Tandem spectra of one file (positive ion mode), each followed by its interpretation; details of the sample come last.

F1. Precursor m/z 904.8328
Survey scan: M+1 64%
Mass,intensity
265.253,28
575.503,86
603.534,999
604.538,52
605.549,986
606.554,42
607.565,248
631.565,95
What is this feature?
[M+NH4]+ of TG 54:2, C57H106O6 (rule-based lipid annotation). RT = 12.8 min CE 23.
Peak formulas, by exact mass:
  575.503: C37H67O4+
  603.534: C39H71O4+
  605.549: C39H73O4+
  607.565: C39H75O4+
  631.565: C41H75O4+

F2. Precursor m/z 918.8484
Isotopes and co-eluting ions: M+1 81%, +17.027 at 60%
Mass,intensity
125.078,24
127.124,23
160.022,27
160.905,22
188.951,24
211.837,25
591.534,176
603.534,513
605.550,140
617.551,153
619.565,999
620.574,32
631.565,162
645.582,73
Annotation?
triacylglycerol; TG 55:2; C58H108O6; [M+NH4]+. RT = 12.9 min CE 23.
Peak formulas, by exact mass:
  591.534: C38H71O4+
  603.534: C39H71O4+
  605.550: C39H73O4+
  617.551: C40H73O4+
  619.565: C40H75O4+
  631.565: C41H75O4+
  645.582: C42H77O4+

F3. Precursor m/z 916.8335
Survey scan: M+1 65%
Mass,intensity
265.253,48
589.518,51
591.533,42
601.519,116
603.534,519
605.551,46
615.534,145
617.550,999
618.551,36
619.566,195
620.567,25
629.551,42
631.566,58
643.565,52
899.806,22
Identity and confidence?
triacylglycerol; TG 55:3; C58H106O6; [M+NH4]+. Sum composition; the individual chains are not resolved. RT = 12.7 min CE 23.
Peak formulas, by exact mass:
  265.253: C18H33O+
  589.518: C38H69O4+
  591.533: C38H71O4+
  601.519: C39H69O4+
  603.534: C39H71O4+
  605.551: C39H73O4+
  615.534: C40H71O4+
  617.550: C40H73O4+
  619.566: C40H75O4+
  629.551: C41H73O4+
  631.566: C41H75O4+
  643.565: C42H75O4+

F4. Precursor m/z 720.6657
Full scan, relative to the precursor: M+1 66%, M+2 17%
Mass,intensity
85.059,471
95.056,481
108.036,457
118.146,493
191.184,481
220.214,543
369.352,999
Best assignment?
CE 22:3, C49H82O2, [M+NH4]+; cholesteryl ester by its class-specific fragments. RT = 12.6 min CE 23.
Peak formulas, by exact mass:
  369.352: C27H45+

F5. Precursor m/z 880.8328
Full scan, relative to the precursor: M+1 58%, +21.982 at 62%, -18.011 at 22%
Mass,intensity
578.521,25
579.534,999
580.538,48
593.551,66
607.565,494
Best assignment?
[M+NH4]+ of TG 52:0, C55H106O6 (rule-based lipid annotation). RT = 12.9 min CE 23.
Peak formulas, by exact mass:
  579.534: C37H71O4+
  593.551: C38H73O4+
  607.565: C39H75O4+

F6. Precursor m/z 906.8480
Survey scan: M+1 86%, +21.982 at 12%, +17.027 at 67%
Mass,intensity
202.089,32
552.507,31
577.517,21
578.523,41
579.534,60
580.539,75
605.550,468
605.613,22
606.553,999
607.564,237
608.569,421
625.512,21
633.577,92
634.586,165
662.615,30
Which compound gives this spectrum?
[M+NH4]+ of TG 54:1, C57H108O6 (rule-based lipid annotation). RT = 13.0 min CE 23.
Peak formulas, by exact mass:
  579.534: C37H71O4+
  605.550: C39H73O4+
  607.564: C39H75O4+

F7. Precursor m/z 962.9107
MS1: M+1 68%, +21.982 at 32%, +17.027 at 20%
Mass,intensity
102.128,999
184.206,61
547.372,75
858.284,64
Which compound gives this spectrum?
Composition C61H120NO6+; not identified further. Class: Glycerolipids. RT = 13.1 min CE 23.
Peak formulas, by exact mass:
  184.206: C12H26N+

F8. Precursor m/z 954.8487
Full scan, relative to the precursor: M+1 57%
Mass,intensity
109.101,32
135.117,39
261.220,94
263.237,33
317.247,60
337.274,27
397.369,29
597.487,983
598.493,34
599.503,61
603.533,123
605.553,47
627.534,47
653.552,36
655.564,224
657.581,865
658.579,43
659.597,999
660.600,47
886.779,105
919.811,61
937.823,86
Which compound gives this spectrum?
Level 3: TG 58:5 | C61H108O6 | [M+NH4]+. RT = 12.7 min CE 23.
Peak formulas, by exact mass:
  261.220: C18H29O+
  317.247: C21H33O2+
  597.487: C39H65O4+
  599.503: C39H67O4+
  603.533: C39H71O4+
  627.534: C41H71O4+
  655.564: C43H75O4+
  657.581: C43H77O4+
  659.597: C43H79O4+
  886.779: C60H102O4+•
  919.811: C61H107O5+ (loss of H2O + NH3)
  937.823: C61H109O6+ (loss of NH3)

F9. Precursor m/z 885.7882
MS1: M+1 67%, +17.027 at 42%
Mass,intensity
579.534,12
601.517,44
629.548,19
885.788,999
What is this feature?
Best ion formula, uncertain: C55H106NaO6+. RT = 13.0 min CE 23.
Peak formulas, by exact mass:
  579.534: C37H71O4+
  601.517: C37H70NaO4+
  629.548: C39H74NaO4+
  885.788: precursor

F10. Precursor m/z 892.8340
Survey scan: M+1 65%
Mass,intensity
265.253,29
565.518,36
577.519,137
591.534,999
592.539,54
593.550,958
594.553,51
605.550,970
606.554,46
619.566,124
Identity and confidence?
Level 3: TG 53:1 | C56H106O6 | [M+NH4]+. Sum composition; the individual chains are not resolved. RT = 12.8 min CE 23.
Peak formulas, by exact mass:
  577.519: C37H69O4+
  591.534: C38H71O4+
  593.550: C38H73O4+
  605.550: C39H73O4+
  619.566: C40H75O4+

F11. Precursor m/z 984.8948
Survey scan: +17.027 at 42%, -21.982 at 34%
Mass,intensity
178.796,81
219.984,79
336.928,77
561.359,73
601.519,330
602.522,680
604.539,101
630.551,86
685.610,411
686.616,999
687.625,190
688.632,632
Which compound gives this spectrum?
Level 3: TG 60:4 | C63H114O6 | [M+NH4]+. Sum composition; the individual chains are not resolved. RT = 13.3 min CE 23.
Peak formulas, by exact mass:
  601.519: C39H69O4+

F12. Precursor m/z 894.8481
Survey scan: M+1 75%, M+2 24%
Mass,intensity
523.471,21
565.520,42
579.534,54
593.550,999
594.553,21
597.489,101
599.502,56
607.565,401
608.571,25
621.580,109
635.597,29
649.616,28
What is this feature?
Lipid: TG 53:0 (C56H108O6, [M+NH4]+). RT = 13.1 min CE 23.
Peak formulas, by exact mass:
  565.520: C36H69O4+
  579.534: C37H71O4+
  593.550: C38H73O4+
  607.565: C39H75O4+
  621.580: C40H77O4+

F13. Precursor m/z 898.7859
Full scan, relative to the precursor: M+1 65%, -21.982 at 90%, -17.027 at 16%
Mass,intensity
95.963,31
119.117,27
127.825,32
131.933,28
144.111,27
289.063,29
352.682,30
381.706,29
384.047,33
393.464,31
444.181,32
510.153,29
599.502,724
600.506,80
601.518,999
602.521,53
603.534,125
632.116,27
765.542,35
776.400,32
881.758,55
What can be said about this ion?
[M+NH4]+ of TG 54:5, C57H100O6 (rule-based lipid annotation). RT = 13.4 min CE 23.
Peak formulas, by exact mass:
  599.502: C39H67O4+
  601.518: C39H69O4+
  603.534: C39H71O4+
  881.758: C57H101O6+ (loss of NH3)

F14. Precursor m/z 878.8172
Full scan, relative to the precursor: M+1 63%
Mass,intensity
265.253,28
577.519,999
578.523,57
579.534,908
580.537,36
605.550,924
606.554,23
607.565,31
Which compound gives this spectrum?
Lipid: TG 52:1 (C55H104O6, [M+NH4]+). RT = 12.8 min CE 23.
Peak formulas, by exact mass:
  577.519: C37H69O4+
  579.534: C37H71O4+
  605.550: C39H73O4+

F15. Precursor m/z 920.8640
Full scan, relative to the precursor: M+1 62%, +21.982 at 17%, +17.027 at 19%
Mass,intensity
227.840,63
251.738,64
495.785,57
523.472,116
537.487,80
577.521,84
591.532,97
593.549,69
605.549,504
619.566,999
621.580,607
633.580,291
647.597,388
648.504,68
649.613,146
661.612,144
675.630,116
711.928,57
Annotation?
[M+NH4]+ of TG 55:1, C58H110O6 (rule-based lipid annotation). RT = 13.2 min CE 23.
Peak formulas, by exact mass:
  523.472: C33H63O4+
  537.487: C34H65O4+
  593.549: C38H73O4+
  605.549: C39H73O4+
  619.566: C40H75O4+
  621.580: C40H77O4+
  633.580: C41H77O4+
  647.597: C42H79O4+
  649.613: C42H81O4+
  661.612: C43H81O4+
  675.630: C44H83O4+

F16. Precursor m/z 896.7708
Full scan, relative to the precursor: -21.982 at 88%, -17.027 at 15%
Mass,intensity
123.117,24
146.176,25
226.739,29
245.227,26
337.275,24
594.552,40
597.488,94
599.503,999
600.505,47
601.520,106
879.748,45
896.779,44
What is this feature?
Lipid: TG 54:6 (C57H98O6, [M+NH4]+). RT = 12.9 min CE 23.
Peak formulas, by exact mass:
  597.488: C39H65O4+
  599.503: C39H67O4+
  601.520: C39H69O4+
  896.779: precursor

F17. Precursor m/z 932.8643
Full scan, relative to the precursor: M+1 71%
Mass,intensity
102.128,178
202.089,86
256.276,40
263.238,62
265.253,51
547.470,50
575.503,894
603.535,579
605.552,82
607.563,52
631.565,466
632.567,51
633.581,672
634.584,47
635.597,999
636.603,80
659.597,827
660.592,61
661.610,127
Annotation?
Composition C59H114NO6+; not identified further. Class: Glycerolipids. RT = 13.3 min CE 23.
Peak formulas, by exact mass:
  263.238: C18H31O+
  265.253: C18H33O+
  575.503: C37H67O4+
  603.535: C39H71O4+
  631.565: C41H75O4+
  633.581: C41H77O4+
  635.597: C41H79O4+
  659.597: C43H79O4+
  660.592: C42H78NO4+

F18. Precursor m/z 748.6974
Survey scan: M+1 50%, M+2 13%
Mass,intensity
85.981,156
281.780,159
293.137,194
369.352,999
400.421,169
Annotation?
[M+NH4]+ of CE 24:3, C51H86O2 (rule-based lipid annotation). RT = 13.1 min CE 23.
Peak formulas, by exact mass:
  369.352: C27H45+

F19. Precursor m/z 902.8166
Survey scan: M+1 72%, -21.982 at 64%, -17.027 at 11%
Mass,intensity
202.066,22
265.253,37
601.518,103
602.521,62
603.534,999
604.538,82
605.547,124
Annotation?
Lipid: TG 54:3 (C57H104O6, [M+NH4]+). RT = 13.2 min CE 23.
Peak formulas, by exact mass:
  601.518: C39H69O4+
  603.534: C39H71O4+

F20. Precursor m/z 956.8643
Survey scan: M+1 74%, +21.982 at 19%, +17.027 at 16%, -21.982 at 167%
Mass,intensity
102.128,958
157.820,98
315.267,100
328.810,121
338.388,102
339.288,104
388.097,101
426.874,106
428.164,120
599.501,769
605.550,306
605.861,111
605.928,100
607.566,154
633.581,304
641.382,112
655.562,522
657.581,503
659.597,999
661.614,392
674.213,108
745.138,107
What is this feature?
Composition C61H114NO6+; not identified further. Class: Glycerolipids. RT = 13.1 min CE 23.
Peak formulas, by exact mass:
  605.550: C39H73O4+
  607.566: C39H75O4+
  633.581: C41H77O4+
  657.581: C43H77O4+
  659.597: C43H79O4+
  661.614: C43H81O4+

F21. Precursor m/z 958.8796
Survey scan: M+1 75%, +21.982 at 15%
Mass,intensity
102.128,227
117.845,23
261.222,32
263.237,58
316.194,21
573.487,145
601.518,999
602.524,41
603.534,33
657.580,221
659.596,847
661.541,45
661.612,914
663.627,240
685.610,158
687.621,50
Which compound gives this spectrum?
Composition C61H116NO6+; not identified further. Class: Glycerolipids. RT = 13.3 min CE 23.
Peak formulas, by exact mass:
  263.237: C18H31O+
  573.487: C37H65O4+
  601.518: C39H69O4+
  657.580: C43H77O4+
  659.596: C43H79O4+
  661.541: C41H73O6+
  661.612: C43H81O4+
  663.627: C43H83O4+

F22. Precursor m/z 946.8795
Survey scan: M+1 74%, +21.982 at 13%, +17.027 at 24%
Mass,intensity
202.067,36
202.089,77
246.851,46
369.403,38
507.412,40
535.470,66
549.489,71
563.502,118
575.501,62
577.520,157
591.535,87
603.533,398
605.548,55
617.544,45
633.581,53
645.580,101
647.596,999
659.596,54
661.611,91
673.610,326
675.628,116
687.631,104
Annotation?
Lipid: TG 57:2 (C60H112O6, [M+NH4]+). Sum composition; the individual chains are not resolved. RT = 13.3 min CE 23.
Peak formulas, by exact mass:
  535.470: C34H63O4+
  549.489: C35H65O4+
  563.502: C36H67O4+
  577.520: C37H69O4+
  591.535: C38H71O4+
  603.533: C39H71O4+
  605.548: C39H73O4+
  633.581: C41H77O4+
  645.580: C42H77O4+
  647.596: C42H79O4+
  659.596: C43H79O4+
  661.611: C43H81O4+
  675.628: C44H83O4+

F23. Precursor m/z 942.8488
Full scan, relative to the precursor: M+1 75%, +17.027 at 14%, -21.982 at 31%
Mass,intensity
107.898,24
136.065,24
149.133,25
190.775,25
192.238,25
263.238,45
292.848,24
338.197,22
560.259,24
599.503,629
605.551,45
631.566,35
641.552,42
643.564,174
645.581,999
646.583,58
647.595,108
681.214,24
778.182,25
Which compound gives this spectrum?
Level 3: TG 57:4 | C60H108O6 | [M+NH4]+. RT = 12.8 min CE 23.
Peak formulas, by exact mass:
  263.238: C18H31O+
  599.503: C39H67O4+
  605.551: C39H73O4+
  641.552: C42H73O4+
  643.564: C42H75O4+
  645.581: C42H77O4+

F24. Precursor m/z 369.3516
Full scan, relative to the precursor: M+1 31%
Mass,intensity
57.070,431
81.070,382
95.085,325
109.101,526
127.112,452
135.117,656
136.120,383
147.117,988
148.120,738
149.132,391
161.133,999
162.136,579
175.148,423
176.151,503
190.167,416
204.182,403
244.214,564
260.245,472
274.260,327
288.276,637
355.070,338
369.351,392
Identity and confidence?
Composition C27H45+; not identified further. Class: Steroids and steroid derivatives. May be an in-source fragment. RT = 12.8 min CE 23.
Peak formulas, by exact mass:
  57.070: C4H9+
  81.070: C6H9+
  95.085: C7H11+
  109.101: C8H13+
  135.117: C10H15+
  147.117: C11H15+
  149.132: C11H17+
  161.133: C12H17+
  175.148: C13H19+
  369.351: precursor

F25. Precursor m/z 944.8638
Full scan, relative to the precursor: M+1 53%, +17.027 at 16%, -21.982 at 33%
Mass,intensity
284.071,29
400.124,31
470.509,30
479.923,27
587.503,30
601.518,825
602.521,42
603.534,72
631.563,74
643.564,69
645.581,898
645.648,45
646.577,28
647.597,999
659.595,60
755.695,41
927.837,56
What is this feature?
[M+NH4]+ of TG 57:3, C60H110O6 (rule-based lipid annotation). RT = 13.1 min CE 23.
Peak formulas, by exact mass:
  601.518: C39H69O4+
  603.534: C39H71O4+
  643.564: C42H75O4+
  645.581: C42H77O4+
  647.597: C42H79O4+
  659.595: C43H79O4+
  927.837: C60H111O6+ (loss of NH3)

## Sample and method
Species: Homo sapiens
Mass spectrometer: Thermo Orbitrap Exploris 240
Sample: treatment: HCMV infection (TB40/E-GFP); material: cultured fibroblast cells; time: 72 hours post infection; strain: HFF-hTERT fibroblasts; sample source: Primary human fibroblast cells (HFF)
Project: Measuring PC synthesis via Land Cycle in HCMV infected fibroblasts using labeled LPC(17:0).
